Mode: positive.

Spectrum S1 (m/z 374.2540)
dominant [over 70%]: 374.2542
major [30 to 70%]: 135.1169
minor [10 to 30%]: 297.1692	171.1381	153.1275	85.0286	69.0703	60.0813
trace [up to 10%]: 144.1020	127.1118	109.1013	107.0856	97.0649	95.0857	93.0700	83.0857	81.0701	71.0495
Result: [M+H]+ of CAR 12:1;O2, C19H35NO6 (rule-based lipid annotation). It comes off at 3.0 min.

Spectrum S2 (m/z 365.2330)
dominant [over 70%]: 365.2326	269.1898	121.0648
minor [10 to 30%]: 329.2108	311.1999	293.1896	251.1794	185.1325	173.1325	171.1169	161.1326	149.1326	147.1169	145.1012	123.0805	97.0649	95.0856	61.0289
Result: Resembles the [M+H]+ spectrum of Hydrocortisone (CC12CCC(=O)C=C1CCC1C2C(O)CC2(C)C1CCC2(O)C(=O)CO, m/z 363.2166); the precursor differs by +H2. Formula C21H32O5, [M+H]+. The scaffold is a hypothesis. It comes off at 3.0 min.

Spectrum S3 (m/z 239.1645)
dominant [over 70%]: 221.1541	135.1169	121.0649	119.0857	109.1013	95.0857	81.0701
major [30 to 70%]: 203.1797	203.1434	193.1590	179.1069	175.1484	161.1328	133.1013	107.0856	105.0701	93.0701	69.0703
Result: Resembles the [M+H-2H2O]+ spectrum of FA 18:2;O3 (m/z 293.2111); the precursor differs by -C4H6. That gives C14H23O3+. The formula is firmer than the structure. It comes off at 3.1 min.

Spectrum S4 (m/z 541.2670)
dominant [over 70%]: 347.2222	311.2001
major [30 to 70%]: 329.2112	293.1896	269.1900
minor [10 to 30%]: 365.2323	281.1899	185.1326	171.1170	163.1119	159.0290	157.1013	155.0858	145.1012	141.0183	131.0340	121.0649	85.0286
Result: Likely formula C27H40O11 ([M+H]+, ion C27H41O11+). Confidence 0.99. It comes off at 3.0 min.

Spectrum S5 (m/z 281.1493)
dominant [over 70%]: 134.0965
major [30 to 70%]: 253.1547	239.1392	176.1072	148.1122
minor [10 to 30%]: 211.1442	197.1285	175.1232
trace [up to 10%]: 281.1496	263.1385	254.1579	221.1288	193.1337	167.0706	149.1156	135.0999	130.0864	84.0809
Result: Likely formula C14H20N2O4 ([M+H]+, ion C14H21N2O4+). Likely class: Carboxylic acids and derivatives. Confidence 0.72. It comes off at 2.9 min.
Chance of each structure for C14H20N2O4 [M+H]+: CC(=O)NC(CCCCn1c(C)ccc1C=O)C(=O)O (in silico) 0.14; CC(=O)NC1C=CC(CCC(NC(C)=O)C(=O)O)C=C1 0.09; CC(=O)NC(CCCCn1cccc1C(C)=O)C(=O)O (in silico) 0.04; something else 0.73

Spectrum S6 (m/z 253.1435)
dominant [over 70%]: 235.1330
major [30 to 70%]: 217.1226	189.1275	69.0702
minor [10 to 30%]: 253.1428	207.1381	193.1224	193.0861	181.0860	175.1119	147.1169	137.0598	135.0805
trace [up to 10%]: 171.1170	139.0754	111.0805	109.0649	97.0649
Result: Main product ions: 235.1330 C14H19O3+, 69.0702 C5H9+. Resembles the [M+H]+ spectrum of 9a-hydroxy-3,4a,5-trimethyl-5,6,7,8,8a,9-hexahydro-4H-benzo[f][1]benzofuran-2-one (CC1=C2CC3(C)C(C)CCCC3CC2(O)OC1=O, m/z 251.1642); the precursor differs by +O -CH2. So [M+H]+ of C14H20O4. The scaffold is a hypothesis. It comes off at 2.8 min.

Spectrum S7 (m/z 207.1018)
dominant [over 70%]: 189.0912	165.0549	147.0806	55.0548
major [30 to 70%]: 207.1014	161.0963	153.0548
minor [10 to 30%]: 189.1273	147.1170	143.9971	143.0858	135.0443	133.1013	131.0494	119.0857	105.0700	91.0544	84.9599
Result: Ion formula C12H15O3+; adduct and structure open. Confidence 0.99. It comes off at 3.1 min.

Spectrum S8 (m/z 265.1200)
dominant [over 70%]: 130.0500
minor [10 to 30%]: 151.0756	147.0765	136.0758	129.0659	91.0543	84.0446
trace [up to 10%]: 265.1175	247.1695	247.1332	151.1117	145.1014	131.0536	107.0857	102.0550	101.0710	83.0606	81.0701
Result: C13H16N2O4, seen as [M+H]+. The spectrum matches Phenylacetylglutamine, NC(=O)CCC(NC(=O)Cc1ccccc1)C(=O)O (MSI level 2). It comes off at 3.0 min.

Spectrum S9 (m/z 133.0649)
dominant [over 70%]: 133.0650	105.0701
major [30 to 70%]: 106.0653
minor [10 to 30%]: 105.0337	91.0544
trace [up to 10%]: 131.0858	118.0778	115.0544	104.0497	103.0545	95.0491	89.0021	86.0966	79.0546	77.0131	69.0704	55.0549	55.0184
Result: Ion formula C9H9O+; adduct and structure open. Confidence 1.00. It comes off at 3.1 min.

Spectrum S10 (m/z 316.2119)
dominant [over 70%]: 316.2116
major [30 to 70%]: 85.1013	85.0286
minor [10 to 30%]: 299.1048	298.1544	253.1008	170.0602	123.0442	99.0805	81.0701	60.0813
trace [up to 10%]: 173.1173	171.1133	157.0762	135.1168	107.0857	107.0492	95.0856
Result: Main product ions: 123.0442 C7H7O2+, 99.0805 C6H11O+, 85.1013 C6H13+, 85.0286 C4H5O2+, 81.0701 C6H9+, 60.0813 C3H10N+. Lipid: CAR 9:1;O (C16H29NO5, [M+H]+). Only the carbons, unsaturation and extra oxygens of the chain are known. It comes off at 2.9 min.

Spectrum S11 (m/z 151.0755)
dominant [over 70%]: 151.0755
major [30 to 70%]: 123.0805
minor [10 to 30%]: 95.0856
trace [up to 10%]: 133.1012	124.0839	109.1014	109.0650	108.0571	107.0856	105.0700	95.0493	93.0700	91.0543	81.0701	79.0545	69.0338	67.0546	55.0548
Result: Ion formula C9H11O2+; adduct and structure open. May be an in-source fragment. Confidence 1.00. It comes off at 2.9 min.

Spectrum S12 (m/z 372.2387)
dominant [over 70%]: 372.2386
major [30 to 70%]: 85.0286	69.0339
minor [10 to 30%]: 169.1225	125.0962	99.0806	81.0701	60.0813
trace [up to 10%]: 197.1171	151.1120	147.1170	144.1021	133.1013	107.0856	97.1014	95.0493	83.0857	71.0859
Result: Lipid: CAR 12:2;O2 (C19H33NO6, [M+H]+). Only the carbons, unsaturation and extra oxygens of the chain are known. It comes off at 2.9 min.

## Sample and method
Source: Homo sapiens
Acquired on: Q Exactive
Preparation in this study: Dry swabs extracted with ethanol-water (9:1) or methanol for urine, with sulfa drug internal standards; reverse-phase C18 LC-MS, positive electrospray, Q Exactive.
Method: C18 positive ESI, Q Exactive
Clinical group: healthy
Material: urine
Extract: methanol
Title: Amerindians UrbanizationGradient
Tags: feces, urine, skin, urban
